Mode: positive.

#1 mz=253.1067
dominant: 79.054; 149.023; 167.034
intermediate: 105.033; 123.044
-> Ion formula C13H17O5+; adduct and structure open. Estimated probability 1.00. Retention 276 s.
Peaks:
- 167.034 = C8H7O4+
- 149.023 = C8H5O3+
- 123.044 = C7H7O2+
- 105.033 = C7H5O+
- 79.054 = C6H7+

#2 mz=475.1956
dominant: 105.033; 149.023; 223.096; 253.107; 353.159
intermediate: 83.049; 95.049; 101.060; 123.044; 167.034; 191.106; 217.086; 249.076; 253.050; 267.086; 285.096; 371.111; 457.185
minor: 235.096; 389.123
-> Best ion formula, uncertain: C25H31O9+. Estimated probability 0.78. Retention 277 s.
Peaks:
- 457.185 = C25H29O8+
- 389.123 = C20H21O8+
- 371.111 = C20H19O7+
- 353.159 = C18H25O7+
- 285.096 = C13H17O7+
- 267.086 = C13H15O6+
- 253.107 = C13H17O5+
- 249.076 = C13H13O5+
- 235.096 = C13H15O4+
- 223.096 = C12H15O4+
- 217.086 = C13H13O3+
- 191.106 = C12H15O2+
- 167.034 = C8H7O4+
- 149.023 = C8H5O3+
- 123.044 = C7H7O2+
- 105.033 = C7H5O+
- 101.060 = C5H9O2+
- 95.049 = C6H7O+
- 83.049 = C5H7O+

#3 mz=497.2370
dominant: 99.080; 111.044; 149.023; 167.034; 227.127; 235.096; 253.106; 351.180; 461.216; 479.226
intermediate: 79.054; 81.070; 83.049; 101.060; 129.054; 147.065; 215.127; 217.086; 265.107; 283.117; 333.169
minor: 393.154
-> Ion formula C25H37O10+; adduct and structure open. Estimated probability 0.96. Retention 278 s.
Peaks:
- 479.226 = C25H35O9+
- 461.216 = C25H33O8+
- 393.154 = C20H25O8+
- 351.180 = C19H27O6+
- 333.169 = C19H25O5+
- 283.117 = C14H19O6+
- 265.107 = C14H17O5+
- 253.106 = C13H17O5+
- 235.096 = C13H15O4+
- 227.127 = C12H19O4+
- 217.086 = C13H13O3+
- 215.127 = C11H19O4+
- 167.034 = C8H7O4+
- 149.023 = C8H5O3+
- 147.065 = C6H11O4+
- 129.054 = C6H9O3+
- 111.044 = C6H7O2+
- 101.060 = C5H9O2+
- 99.080 = C6H11O+
- 83.049 = C5H7O+
- 81.070 = C6H9+
- 79.054 = C6H7+

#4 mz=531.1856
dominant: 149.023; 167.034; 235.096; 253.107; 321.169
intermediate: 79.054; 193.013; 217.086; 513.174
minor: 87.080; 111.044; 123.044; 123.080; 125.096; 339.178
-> Best ion formula, uncertain: C27H31O11+. Estimated probability 0.81. Retention 279 s.
Peaks:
- 513.174 = C27H29O10+
- 321.169 = C18H25O5+
- 253.107 = C13H17O5+
- 235.096 = C13H15O4+
- 217.086 = C13H13O3+
- 193.013 = C9H5O5+
- 167.034 = C8H7O4+
- 149.023 = C8H5O3+
- 111.044 = C6H7O2+
- 79.054 = C6H7+

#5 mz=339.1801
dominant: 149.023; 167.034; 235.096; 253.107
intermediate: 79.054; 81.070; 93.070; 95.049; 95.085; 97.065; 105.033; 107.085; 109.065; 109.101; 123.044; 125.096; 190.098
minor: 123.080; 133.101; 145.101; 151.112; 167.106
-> C18H27O6+; most likely C18H26O6 as [M+H]+. No structure assigned. Estimated probability 0.98. Retention 279 s.
Structure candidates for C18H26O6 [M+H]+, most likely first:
- bis(3-hydroxy-2,2-dimethylpropyl) benzene-1,4-dicarboxylate, CC(C)(CO)COC(=O)c1ccc(C(=O)OCC(C)(C)CO)cc1: 0.18
- bis(5-hydroxypentyl) benzene-1,4-dicarboxylate, O=C(OCCCCCO)c1ccc(C(=O)OCCCCCO)cc1: 0.11
- something else: 0.71
Peaks:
- 253.107 = C13H17O5+
- 235.096 = C13H15O4+
- 167.106 = C10H15O2+
- 167.034 = C8H7O4+
- 151.112 = C10H15O+
- 149.023 = C8H5O3+
- 133.101 = C10H13+
- 125.096 = C8H13O+
- 123.080 = C8H11O+
- 123.044 = C7H7O2+
- 109.101 = C8H13+
- 109.065 = C7H9O+
- 107.085 = C8H11+
- 105.033 = C7H5O+
- 97.065 = C6H9O+
- 95.085 = C7H11+
- 95.049 = C6H7O+
- 93.070 = C7H9+
- 81.070 = C6H9+
- 79.054 = C6H7+

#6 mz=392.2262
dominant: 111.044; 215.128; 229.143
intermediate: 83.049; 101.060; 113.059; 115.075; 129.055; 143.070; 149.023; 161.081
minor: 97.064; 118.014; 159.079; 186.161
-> C18H34NO8+; most likely C18H30O8 as [M+NH4]+. No structure assigned. Estimated probability 0.99. Retention 280 s.
Structure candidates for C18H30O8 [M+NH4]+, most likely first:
- CC(C)(COC(=O)CCCCCC(=O)O)COC(=O)CCCCC(=O)O (in silico): 0.15
- something else: 0.85
Peaks:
- 229.143 = C12H21O4+
- 215.128 = C11H19O4+
- 161.081 = C7H13O4+
- 149.023 = C8H5O3+
- 143.070 = C7H11O3+
- 129.055 = C6H9O3+
- 115.075 = C6H11O2+
- 113.059 = C6H9O2+
- 111.044 = C6H7O2+
- 101.060 = C5H9O2+
- 97.064 = C6H9O+
- 83.049 = C5H7O+

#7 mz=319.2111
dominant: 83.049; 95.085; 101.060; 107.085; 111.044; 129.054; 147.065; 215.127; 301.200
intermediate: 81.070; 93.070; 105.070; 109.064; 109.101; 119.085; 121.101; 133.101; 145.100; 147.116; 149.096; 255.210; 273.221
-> Best ion formula, uncertain: C16H31O6+. This ion alone may not settle the call. Estimated probability 0.80. Retention 286 s.
Peaks:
- 301.200 = C16H29O5+
- 215.127 = C11H19O4+
- 149.096 = C10H13O+
- 147.116 = C11H15+
- 147.065 = C6H11O4+
- 145.100 = C11H13+
- 133.101 = C10H13+
- 129.054 = C6H9O3+
- 121.101 = C9H13+
- 119.085 = C9H11+
- 111.044 = C6H7O2+
- 109.101 = C8H13+
- 109.064 = C7H9O+
- 107.085 = C8H11+
- 105.070 = C8H9+
- 101.060 = C5H9O2+
- 95.085 = C7H11+
- 93.070 = C7H9+
- 83.049 = C5H7O+
- 81.070 = C6H9+

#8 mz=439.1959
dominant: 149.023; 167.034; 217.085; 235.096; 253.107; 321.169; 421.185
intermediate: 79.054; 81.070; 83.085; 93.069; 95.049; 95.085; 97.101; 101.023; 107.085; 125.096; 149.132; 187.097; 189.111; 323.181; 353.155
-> Best ion formula, uncertain: C22H31O9+. Estimated probability 0.84. Retention 290 s.
Peaks:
- 421.185 = C22H29O8+
- 321.169 = C18H25O5+
- 253.107 = C13H17O5+
- 235.096 = C13H15O4+
- 217.085 = C13H13O3+
- 189.111 = C9H17O4+
- 187.097 = C9H15O4+
- 167.034 = C8H7O4+
- 149.132 = C11H17+
- 149.023 = C8H5O3+
- 125.096 = C8H13O+
- 107.085 = C8H11+
- 101.023 = C4H5O3+
- 97.101 = C7H13+
- 95.085 = C7H11+
- 95.049 = C6H7O+
- 93.069 = C7H9+
- 83.085 = C6H11+
- 81.070 = C6H9+
- 79.054 = C6H7+

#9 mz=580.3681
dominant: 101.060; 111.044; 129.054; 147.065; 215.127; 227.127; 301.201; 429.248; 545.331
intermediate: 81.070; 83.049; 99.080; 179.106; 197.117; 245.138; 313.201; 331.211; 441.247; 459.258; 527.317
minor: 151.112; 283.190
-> C28H54NO11+; most likely C28H50O11 as [M+NH4]+. No structure assigned. Estimated probability 0.99. Retention 297 s.
Peaks:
- 545.331 = C28H49O10+
- 331.211 = C17H31O6+
- 313.201 = C17H29O5+
- 301.201 = C16H29O5+
- 245.138 = C12H21O5+
- 227.127 = C12H19O4+
- 215.127 = C11H19O4+
- 197.117 = C11H17O3+
- 179.106 = C11H15O2+
- 147.065 = C6H11O4+
- 129.054 = C6H9O3+
- 111.044 = C6H7O2+
- 101.060 = C5H9O2+
- 99.080 = C6H11O+
- 83.049 = C5H7O+
- 81.070 = C6H9+

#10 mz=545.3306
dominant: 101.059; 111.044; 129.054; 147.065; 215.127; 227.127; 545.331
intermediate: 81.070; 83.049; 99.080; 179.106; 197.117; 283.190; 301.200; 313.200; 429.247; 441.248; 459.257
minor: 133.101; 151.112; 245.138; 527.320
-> Best ion formula, uncertain: C28H49O10+. Estimated probability 0.78. Possibly an in-source product of scan 9. Retention 298 s.
Peaks:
- 545.331 = C28H49O10+ (precursor)
- 459.257 = C23H39O9+
- 441.248 = C23H37O8+
- 429.247 = C22H37O8+
- 313.200 = C17H29O5+
- 301.200 = C16H29O5+
- 283.190 = C16H27O4+
- 227.127 = C12H19O4+
- 215.127 = C11H19O4+
- 197.117 = C11H17O3+
- 179.106 = C11H15O2+
- 147.065 = C6H11O4+
- 129.054 = C6H9O3+
- 111.044 = C6H7O2+
- 101.059 = C5H9O2+
- 99.080 = C6H11O+
- 83.049 = C5H7O+
- 81.070 = C6H9+

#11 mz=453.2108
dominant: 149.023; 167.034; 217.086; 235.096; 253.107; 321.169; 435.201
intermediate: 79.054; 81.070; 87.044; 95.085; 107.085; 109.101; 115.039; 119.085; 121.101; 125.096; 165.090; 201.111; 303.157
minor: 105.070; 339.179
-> Best ion formula, uncertain: C23H33O9+. This ion alone may not settle the call. Estimated probability 0.76. Retention 298 s.
Peaks:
- 435.201 = C23H31O8+
- 339.179 = C18H27O6+
- 321.169 = C18H25O5+
- 253.107 = C13H17O5+
- 235.096 = C13H15O4+
- 217.086 = C13H13O3+
- 201.111 = C10H17O4+
- 167.034 = C8H7O4+
- 165.090 = C10H13O2+
- 149.023 = C8H5O3+
- 125.096 = C8H13O+
- 121.101 = C9H13+
- 119.085 = C9H11+
- 115.039 = C5H7O3+
- 109.101 = C8H13+
- 107.085 = C8H11+
- 105.070 = C8H9+
- 95.085 = C7H11+
- 87.044 = C4H7O2+
- 81.070 = C6H9+
- 79.054 = C6H7+

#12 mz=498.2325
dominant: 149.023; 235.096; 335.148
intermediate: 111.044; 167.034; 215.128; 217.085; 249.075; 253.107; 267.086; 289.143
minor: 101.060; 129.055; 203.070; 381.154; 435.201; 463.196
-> C24H36NO10+; most likely C24H32O10 as [M+NH4]+. No structure assigned. Estimated probability 0.95. Retention 302 s.
Peaks:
- 463.196 = C24H31O9+
- 381.154 = C19H25O8+
- 335.148 = C18H23O6+
- 289.143 = C17H21O4+
- 267.086 = C13H15O6+
- 253.107 = C13H17O5+
- 249.075 = C13H13O5+
- 235.096 = C13H15O4+
- 217.085 = C13H13O3+
- 215.128 = C11H19O4+
- 167.034 = C8H7O4+
- 149.023 = C8H5O3+
- 111.044 = C6H7O2+

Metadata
Study organism: Homo sapiens
Acquired on: Q Exactive
Preparation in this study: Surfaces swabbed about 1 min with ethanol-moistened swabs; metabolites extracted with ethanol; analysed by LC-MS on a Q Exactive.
Extract: ethanol
Setting: house
Material: surface swab
Project: Homechem LCMS data
